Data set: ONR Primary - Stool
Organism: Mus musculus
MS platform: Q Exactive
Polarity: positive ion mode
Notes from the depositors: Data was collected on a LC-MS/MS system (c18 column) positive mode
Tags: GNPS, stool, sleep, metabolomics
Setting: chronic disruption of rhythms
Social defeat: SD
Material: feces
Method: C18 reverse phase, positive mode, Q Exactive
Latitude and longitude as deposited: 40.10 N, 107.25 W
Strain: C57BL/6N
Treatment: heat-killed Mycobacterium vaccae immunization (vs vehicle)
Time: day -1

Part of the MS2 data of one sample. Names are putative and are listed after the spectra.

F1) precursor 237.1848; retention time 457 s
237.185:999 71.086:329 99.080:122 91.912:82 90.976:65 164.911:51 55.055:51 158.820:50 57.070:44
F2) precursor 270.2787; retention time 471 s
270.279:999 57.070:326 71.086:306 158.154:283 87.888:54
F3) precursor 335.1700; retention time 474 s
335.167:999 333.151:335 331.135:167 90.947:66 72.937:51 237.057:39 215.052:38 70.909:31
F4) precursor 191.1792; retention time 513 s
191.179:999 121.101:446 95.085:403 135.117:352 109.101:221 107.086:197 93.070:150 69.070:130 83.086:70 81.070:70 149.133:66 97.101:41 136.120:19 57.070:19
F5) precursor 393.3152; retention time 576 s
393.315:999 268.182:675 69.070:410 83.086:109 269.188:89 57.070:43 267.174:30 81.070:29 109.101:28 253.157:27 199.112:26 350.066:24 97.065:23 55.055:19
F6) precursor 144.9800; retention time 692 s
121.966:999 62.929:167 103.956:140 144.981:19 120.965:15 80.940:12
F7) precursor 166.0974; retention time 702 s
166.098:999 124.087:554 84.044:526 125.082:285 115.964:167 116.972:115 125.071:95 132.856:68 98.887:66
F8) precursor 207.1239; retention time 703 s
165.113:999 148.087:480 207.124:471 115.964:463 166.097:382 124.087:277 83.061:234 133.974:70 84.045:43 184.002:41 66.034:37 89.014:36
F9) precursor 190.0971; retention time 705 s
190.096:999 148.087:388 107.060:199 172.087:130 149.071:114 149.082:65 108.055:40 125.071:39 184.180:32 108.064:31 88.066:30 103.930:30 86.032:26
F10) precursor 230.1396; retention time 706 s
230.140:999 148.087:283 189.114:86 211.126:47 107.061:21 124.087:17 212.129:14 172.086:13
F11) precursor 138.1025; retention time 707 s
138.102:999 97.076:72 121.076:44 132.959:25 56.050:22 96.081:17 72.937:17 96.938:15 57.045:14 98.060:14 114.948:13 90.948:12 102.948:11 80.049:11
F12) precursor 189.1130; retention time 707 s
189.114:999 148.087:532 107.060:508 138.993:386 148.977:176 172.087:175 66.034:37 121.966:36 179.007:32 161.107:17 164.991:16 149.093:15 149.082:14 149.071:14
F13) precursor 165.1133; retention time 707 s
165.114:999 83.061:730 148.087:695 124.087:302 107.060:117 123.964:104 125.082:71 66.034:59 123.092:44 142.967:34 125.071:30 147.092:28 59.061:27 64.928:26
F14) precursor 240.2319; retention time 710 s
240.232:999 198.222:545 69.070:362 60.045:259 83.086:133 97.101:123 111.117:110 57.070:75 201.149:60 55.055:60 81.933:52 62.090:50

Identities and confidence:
F1 (237.1848): The ion is C15H25O2+. (p = 0.99).
Peaks:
- 55.055 C4H7+
- 57.070 C4H9+
- 71.086 C5H11+
- 99.080 C6H11O+
- 237.185 C15H25O2+ (precursor)
F2 (270.2787): Likely formula C17H35NO ([M+H]+, ion C17H36NO+). (p = 0.97).
Possible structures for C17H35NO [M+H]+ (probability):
- N,N-bis(2-ethylhexyl)formamide, CCCCC(CC)CN(C=O)CC(CC)CCCC, p=28%
- N,N-dioctylformamide, CCCCCCCCN(C=O)CCCCCCCC, p=6%
- N-octylnonanamide, CCCCCCCCNC(=O)CCCCCCCC, p=4%
- other, p=62%
Peaks:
- 57.070 C4H9+
- 71.086 C5H11+
- 158.154 C9H20NO+
- 270.279 C17H36NO+ (precursor)
F3 (335.1700): Unknown.
F4 (191.1792): The ion is C14H23+.
Peaks:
- 57.070 C4H9+
- 69.070 C5H9+
- 81.070 C6H9+
- 83.086 C6H11+
- 93.070 C7H9+
- 95.085 C7H11+
- 97.101 C7H13+
- 107.086 C8H11+
- 109.101 C8H13+
- 121.101 C9H13+
- 135.117 C10H15+
- 149.133 C11H17+
- 191.179 C14H23+ (precursor)
F5 (393.3152): The ion is C28H41O+. Class: Steroids and steroid derivatives.
Peaks:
- 57.070 C4H9+
- 69.070 C5H9+
- 81.070 C6H9+
- 83.086 C6H11+
- 109.101 C8H13+
- 267.174 C19H23O+
- 268.182 C19H24O+•
- 393.315 C28H41O+ (precursor)
F6 (144.9800): Unassigned.
F7 (166.0974): The ion is C8H12N3O+.
Peaks:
- 84.044 C4H6NO+
- 124.087 C6H10N3+
- 125.071 C6H9N2O+
- 166.098 C8H12N3O+ (precursor)
F8 (207.1239): The ion is C10H15N4O+.
Peaks:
- 83.061 C4H7N2+
- 84.045 C4H6NO+
- 124.087 C6H10N3+
- 148.087 C8H10N3+
- 165.113 C8H13N4+
- 166.097 C8H12N3O+
- 207.124 C10H15N4O+ (precursor)
F9 (190.0971): Likely formula C10H11N3O ([M+H]+, ion C10H12N3O+).
Peaks:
- 107.060 C6H7N2+
- 108.055 C5H6N3+
- 125.071 C6H9N2O+
- 148.087 C8H10N3+
- 149.071 C8H9N2O+
- 172.087 C10H10N3+
- 190.096 C10H12N3O+ (precursor)
F10 (230.1396): The ion is C12H16N5+. Class: Diazines. (p = 0.99).
Peaks:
- 107.061 C6H7N2+
- 124.087 C6H10N3+
- 148.087 C8H10N3+
- 189.114 C10H13N4+
- 230.140 C12H16N5+ (precursor)
F11 (138.1025): The ion is C7H12N3+.
Peaks:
- 56.050 C3H6N+
- 57.045 C2H5N2+
- 80.049 C5H6N+
- 96.081 C6H10N+
- 97.076 C5H9N2+
- 121.076 C7H9N2+
- 138.102 C7H12N3+ (precursor)
F12 (189.1130): The ion is C10H13N4+. May be an in-source fragment.
Peaks:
- 66.034 C4H4N+
- 107.060 C6H7N2+
- 148.087 C8H10N3+
- 172.087 C10H10N3+
- 189.114 C10H13N4+ (precursor)
F13 (165.1133): The ion is C8H13N4+. (p = 1.00).
Peaks:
- 66.034 C4H4N+
- 83.061 C4H7N2+
- 107.060 C6H7N2+
- 123.092 C7H11N2+
- 124.087 C6H10N3+
- 125.082 C5H9N4+
- 148.087 C8H10N3+
- 165.114 C8H13N4+ (precursor)
F14 (240.2319): The ion is C15H30NO+. (p = 1.00).
Peaks:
- 55.055 C4H7+
- 57.070 C4H9+
- 60.045 C2H6NO+
- 69.070 C5H9+
- 83.086 C6H11+
- 97.101 C7H13+
- 111.117 C8H15+
- 198.222 C13H28N+
- 240.232 C15H30NO+ (precursor)
